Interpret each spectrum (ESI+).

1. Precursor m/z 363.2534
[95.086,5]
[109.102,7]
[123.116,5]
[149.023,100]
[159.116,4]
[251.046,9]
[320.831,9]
Assigned ions: 159.116 C12H15+, 149.023 C8H5O3+, 123.116 C9H15+, 109.102 C8H13+, 95.086 C7H11+. C22H35O4+; most likely C22H34O4 as [M+H]+. No structure assigned. Likely class: Benzene and substituted derivatives. Eluted at 38.6 min.
Structure candidates for C22H34O4 [M+H]+, most likely first: Diheptyl phthalate, CCCCCCCOC(=O)c1ccccc1C(=O)OCCCCCCC 9%; 2-tetradecoxycarbonylbenzoic acid, CCCCCCCCCCCCCCOC(=O)c1ccccc1C(=O)O 5%; Diisoheptyl phthalate, CC(C)CCCCOC(=O)c1ccccc1C(=O)OCCCCC(C)C 4%; not listed 82%

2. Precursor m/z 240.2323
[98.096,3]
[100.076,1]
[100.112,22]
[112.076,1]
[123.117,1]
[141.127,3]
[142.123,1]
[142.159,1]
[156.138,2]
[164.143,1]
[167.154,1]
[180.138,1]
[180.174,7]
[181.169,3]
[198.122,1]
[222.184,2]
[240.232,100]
Fragments: 180.174 C12H22N+, 141.127 C9H17O+, 100.112 C6H14N+, 98.096 C6H12N+. C15H30NO+; most likely C15H29NO as [M+H]+. No structure assigned. Eluted at 42.0 min.

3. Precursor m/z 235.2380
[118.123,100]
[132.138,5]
Assigned ions: 132.138 C7H18NO+, 118.123 C6H16NO+. Ion formula C12H31N2O2+; adduct and structure open. Eluted at 41.0 min.

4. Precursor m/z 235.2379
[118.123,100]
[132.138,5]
Ion formula C12H31N2O2+; adduct and structure open. Eluted at 42.0 min.

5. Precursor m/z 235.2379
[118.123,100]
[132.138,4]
Ion formula C12H31N2O2+; adduct and structure open. Eluted at 37.7 min.

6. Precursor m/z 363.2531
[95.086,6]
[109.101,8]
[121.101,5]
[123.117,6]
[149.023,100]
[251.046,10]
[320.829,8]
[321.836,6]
Assigned ions: 149.023 C8H5O3+, 123.117 C9H15+, 109.101 C8H13+, 95.086 C7H11+. C22H35O4+; most likely C22H34O4 as [M+H]+. No structure assigned. Likely class: Benzene and substituted derivatives. Eluted at 36.4 min.
Structure candidates for C22H34O4 [M+H]+, most likely first: Diheptyl phthalate, CCCCCCCOC(=O)c1ccccc1C(=O)OCCCCCCC 9%; 2-tetradecoxycarbonylbenzoic acid, CCCCCCCCCCCCCCOC(=O)c1ccccc1C(=O)O 5%; Diisoheptyl phthalate, CC(C)CCCCOC(=O)c1ccccc1C(=O)OCCCCC(C)C 4%; not listed 82%

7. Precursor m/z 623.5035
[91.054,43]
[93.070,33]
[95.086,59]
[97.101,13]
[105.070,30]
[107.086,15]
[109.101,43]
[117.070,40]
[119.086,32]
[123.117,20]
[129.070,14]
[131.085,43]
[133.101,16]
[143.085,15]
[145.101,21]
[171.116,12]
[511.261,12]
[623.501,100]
C41H67O4+; most likely C41H68O5 as [M+H-H2O]+. No structure assigned. Likely class: Glycerolipids. Eluted at 41.7 min.

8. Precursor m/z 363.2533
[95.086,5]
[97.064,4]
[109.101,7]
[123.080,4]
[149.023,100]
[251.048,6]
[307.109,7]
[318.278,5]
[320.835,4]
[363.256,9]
Main product ions: 149.023 C8H5O3+, 109.101 C8H13+, 97.064 C6H9O+, 95.086 C7H11+. C22H35O4+; most likely C22H34O4 as [M+H]+. No structure assigned. Likely class: Benzene and substituted derivatives. Eluted at 39.9 min.
Structure candidates for C22H34O4 [M+H]+, most likely first: Diheptyl phthalate, CCCCCCCOC(=O)c1ccccc1C(=O)OCCCCCCC 9%; 2-tetradecoxycarbonylbenzoic acid, CCCCCCCCCCCCCCOC(=O)c1ccccc1C(=O)O 5%; Diisoheptyl phthalate, CC(C)CCCCOC(=O)c1ccccc1C(=O)OCCCCC(C)C 4%; not listed 82%

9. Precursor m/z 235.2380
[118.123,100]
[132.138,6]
Main product ions: 132.138 C7H18NO+, 118.123 C6H16NO+. Ion formula C12H31N2O2+; adduct and structure open. Eluted at 38.9 min.

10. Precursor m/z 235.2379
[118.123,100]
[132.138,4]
Ion formula C12H31N2O2+; adduct and structure open. Eluted at 39.9 min.

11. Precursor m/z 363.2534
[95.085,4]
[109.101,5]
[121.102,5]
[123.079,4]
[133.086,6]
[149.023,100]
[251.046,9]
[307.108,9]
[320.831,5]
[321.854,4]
Assigned ions: 149.023 C8H5O3+, 109.101 C8H13+. C22H35O4+; most likely C22H34O4 as [M+H]+. No structure assigned. Likely class: Benzene and substituted derivatives. Eluted at 37.5 min.
Structure candidates for C22H34O4 [M+H]+, most likely first: Diheptyl phthalate, CCCCCCCOC(=O)c1ccccc1C(=O)OCCCCCCC 9%; 2-tetradecoxycarbonylbenzoic acid, CCCCCCCCCCCCCCOC(=O)c1ccccc1C(=O)O 5%; Diisoheptyl phthalate, CC(C)CCCCOC(=O)c1ccccc1C(=O)OCCCCC(C)C 4%; not listed 82%

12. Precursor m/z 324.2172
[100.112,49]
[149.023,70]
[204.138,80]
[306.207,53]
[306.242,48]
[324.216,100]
Assigned ions: 306.207 C18H28NO3+, 204.138 C13H18NO+, 149.023 C8H5O3+, 100.112 C6H14N+. C18H30NO4+; most likely C18H29NO4 as [M+H]+. No structure assigned. Likely class: Benzene and substituted derivatives. Eluted at 37.4 min.

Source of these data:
Sample origin: Mus musculus; MERS coronavirus
Mass spectrometer: LTQ Orbitrap Velos
Study design: Lipidomics of lungs from hDPP4 transgenic mice infected with mouse-adapted icMERS-CoV at two doses, compared with mock-infected controls, sampled on days 2, 4 and 7. The study is part of a multi-omics compendium of host responses to viral infection.
Method: lipidomics LC-MS/MS positive mode, LTQ Orbitrap Velos, HSS T3
Material: lung
Treatment: icMERS-CoV MA1 infection, 5x10^4 pfu
Dose: 5x10^4 pfu
Strain: C57BL/6J-hDPP4
Time: day 7
Title: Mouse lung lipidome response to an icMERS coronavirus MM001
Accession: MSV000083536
